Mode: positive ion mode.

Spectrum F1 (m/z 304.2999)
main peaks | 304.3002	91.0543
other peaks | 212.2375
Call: Ion formula C21H38N+; adduct and structure open. Class: Benzene and substituted derivatives. (p = 1.00). Observed at 583 s.
Annotated peaks: 91.0543 C7H7+; 212.2375 C14H30N+ (C7H8 lost); 304.3002 precursor

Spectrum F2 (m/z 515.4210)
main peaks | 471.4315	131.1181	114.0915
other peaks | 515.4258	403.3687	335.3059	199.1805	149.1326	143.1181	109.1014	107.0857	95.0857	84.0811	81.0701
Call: Likely formula C32H54N2O3 ([M+H]+, ion C32H55N2O3+). Class: Prenol lipids. (p = 0.94). Observed at 584 s.
Annotated peaks: 81.0701 C6H9+; 84.0811 C5H10N+; 95.0857 C7H11+; 107.0857 C8H11+; 109.1014 C8H13+; 114.0915 C6H12NO+; 131.1181 C6H15N2O+; 143.1181 C7H15N2O+; 149.1326 C11H17+; 199.1805 C11H23N2O+; 335.3059 C21H39N2O+ (C11H16O2 lost); 403.3687 C26H47N2O+ (C6H8O2 lost); 471.4315 C31H55N2O+ (CO2 lost); 515.4258 precursor

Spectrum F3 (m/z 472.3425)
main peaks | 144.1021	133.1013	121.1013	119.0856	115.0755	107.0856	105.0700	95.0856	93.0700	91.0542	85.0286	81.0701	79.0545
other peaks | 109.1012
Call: Ion formula C29H46NO4+; adduct and structure open. Class: Fatty Acyls. (p = 1.00). Observed at 589 s.
Annotated peaks: 79.0545 C6H7+; 81.0701 C6H9+; 85.0286 C4H5O2+; 91.0542 C7H7+; 93.0700 C7H9+; 95.0856 C7H11+; 105.0700 C8H9+; 107.0856 C8H11+; 109.1012 C8H13+; 115.0755 C6H11O2+; 119.0856 C9H11+; 121.1013 C9H13+; 144.1021 C7H14NO2+

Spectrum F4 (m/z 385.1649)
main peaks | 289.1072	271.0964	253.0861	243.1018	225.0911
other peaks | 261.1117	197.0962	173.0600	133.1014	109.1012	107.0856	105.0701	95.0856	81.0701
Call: Ion formula C22H25O6+; adduct and structure open. (p = 0.99). Observed at 591 s.
Annotated peaks: 81.0701 C6H9+; 95.0856 C7H11+; 105.0701 C8H9+; 107.0856 C8H11+; 109.1012 C8H13+; 173.0600 C11H9O2+; 197.0962 C14H13O+ (C8H12O5 lost); 225.0911 C15H13O2+ (C7H12O4 lost); 243.1018 C15H15O3+ (C7H10O3 lost); 253.0861 C16H13O3+ (C6H12O3 lost); 261.1117 C15H17O4+ (C7H8O2 lost); 271.0964 C16H15O4+ (C6H10O2 lost); 289.1072 C16H17O5+ (C6H8O lost)

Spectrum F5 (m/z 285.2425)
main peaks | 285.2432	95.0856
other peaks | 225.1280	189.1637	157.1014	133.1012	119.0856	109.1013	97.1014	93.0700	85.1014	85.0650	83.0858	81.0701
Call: Ion formula C17H33O3+; adduct and structure open. (p = 1.00). Observed at 597 s.
Annotated peaks: 81.0701 C6H9+; 83.0858 C6H11+; 85.0650 C5H9O+; 85.1014 C6H13+; 93.0700 C7H9+ (C10H24O3 lost); 95.0856 C7H11+ (C10H22O3 lost); 97.1014 C7H13+ (C10H20O3 lost); 109.1013 C8H13+ (C9H20O3 lost); 119.0856 C9H11+ (C8H22O3 lost); 189.1637 C14H21+ (C3H12O3 lost); 285.2432 precursor

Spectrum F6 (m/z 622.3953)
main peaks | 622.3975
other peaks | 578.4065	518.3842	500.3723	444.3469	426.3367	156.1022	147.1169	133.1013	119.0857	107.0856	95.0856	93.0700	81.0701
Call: Ion formula C34H56NO9+; adduct and structure open. (p = 0.98). Observed at 606 s.
Annotated peaks: 81.0701 C6H9+; 93.0700 C7H9+; 95.0856 C7H11+; 107.0856 C8H11+; 119.0857 C9H11+; 147.1169 C11H15+; 156.1022 C8H14NO2+; 426.3367 C28H44NO2+ (C6H12O7 lost); 444.3469 C28H46NO3+ (C6H10O6 lost); 518.3842 C31H52NO5+ (C3H4O4 lost); 578.4065 C33H56NO7+ (CO2 lost); 622.3975 precursor

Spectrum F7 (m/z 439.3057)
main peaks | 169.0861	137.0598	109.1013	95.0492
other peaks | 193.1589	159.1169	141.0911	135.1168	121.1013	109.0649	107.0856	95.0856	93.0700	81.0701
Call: Ion formula C25H43O6+; adduct and structure open. (p = 0.99). Observed at 608 s.
Annotated peaks: 81.0701 C6H9+; 93.0700 C7H9+; 95.0492 C6H7O+; 95.0856 C7H11+; 107.0856 C8H11+; 109.0649 C7H9O+; 109.1013 C8H13+; 121.1013 C9H13+; 135.1168 C10H15+; 137.0598 C8H9O2+; 141.0911 C8H13O2+; 159.1169 C12H15+; 169.0861 C9H13O3+; 193.1589 C13H21O+

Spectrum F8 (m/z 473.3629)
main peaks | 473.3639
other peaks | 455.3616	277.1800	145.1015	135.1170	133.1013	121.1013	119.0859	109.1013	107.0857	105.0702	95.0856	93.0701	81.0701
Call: Ion formula C30H49O4+; adduct and structure open. (p = 1.00). Observed at 608 s.
Annotated peaks: 81.0701 C6H9+; 93.0701 C7H9+; 95.0856 C7H11+; 105.0702 C8H9+; 107.0857 C8H11+; 109.1013 C8H13+; 119.0859 C9H11+; 121.1013 C9H13+; 135.1170 C10H15+; 277.1800 C17H25O3+ (C13H24O lost); 473.3639 precursor

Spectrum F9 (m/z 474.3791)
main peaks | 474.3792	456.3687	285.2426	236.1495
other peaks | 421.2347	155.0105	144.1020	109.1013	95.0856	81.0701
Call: [M+H]+ of LDGTS 16:0, C26H51NO6 (rule-based lipid annotation). The spectrum gives chain length, not branching or attachment site. Observed at 611 s.
Annotated peaks: 81.0701 C6H9+; 95.0856 C7H11+; 109.1013 C8H13+; 144.1020 C7H14NO2+; 236.1495 C10H22NO5+; 285.2426 C17H33O3+ (C9H19NO3 lost); 456.3687 C26H50NO5+ (H2O lost); 474.3792 precursor

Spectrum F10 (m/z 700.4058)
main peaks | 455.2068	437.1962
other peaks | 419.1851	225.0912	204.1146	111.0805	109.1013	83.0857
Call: Likely formula C39H54O10 ([M+NH4]+, ion C39H58NO10+). (p = 0.91). Observed at 615 s.
Annotated peaks: 83.0857 C6H11+; 109.1013 C8H13+; 111.0805 C7H11O+; 225.0912 C15H13O2+; 437.1962 C26H29O6+; 455.2068 C26H31O7+

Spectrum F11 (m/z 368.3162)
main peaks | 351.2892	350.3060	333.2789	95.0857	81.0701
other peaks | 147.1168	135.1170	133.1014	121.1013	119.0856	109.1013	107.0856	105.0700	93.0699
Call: Ion formula C22H42NO3+; adduct and structure open. (p = 1.00). Observed at 622 s.
Annotated peaks: 81.0701 C6H9+; 93.0699 C7H9+; 95.0857 C7H11+; 105.0700 C8H9+; 107.0856 C8H11+; 109.1013 C8H13+; 119.0856 C9H11+; 121.1013 C9H13+; 135.1170 C10H15+; 147.1168 C11H15+; 333.2789 C22H37O2+ (H2O + NH3 lost); 350.3060 C22H40NO2+ (H2O lost); 351.2892 C22H39O3+ (NH3 lost)

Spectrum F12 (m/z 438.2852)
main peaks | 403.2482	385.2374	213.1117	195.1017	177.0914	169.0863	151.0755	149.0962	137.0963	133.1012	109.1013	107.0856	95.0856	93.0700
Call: Ion formula C24H40NO6+; adduct and structure open. (p = 1.00). Observed at 623 s.
Annotated peaks: 93.0700 C7H9+; 95.0856 C7H11+; 107.0856 C8H11+; 109.1013 C8H13+; 137.0963 C9H13O+; 149.0962 C10H13O+; 151.0755 C9H11O2+; 169.0863 C9H13O3+; 177.0914 C11H13O2+; 195.1017 C11H15O3+; 213.1117 C11H17O4+; 385.2374 C24H33O4+ (2 H2O + NH3 lost); 403.2482 C24H35O5+ (H2O + NH3 lost)

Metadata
Source given for the study: Ocean Environmental Samples
Instrument: Q Exactive
Method: Q Exactive
Dataset: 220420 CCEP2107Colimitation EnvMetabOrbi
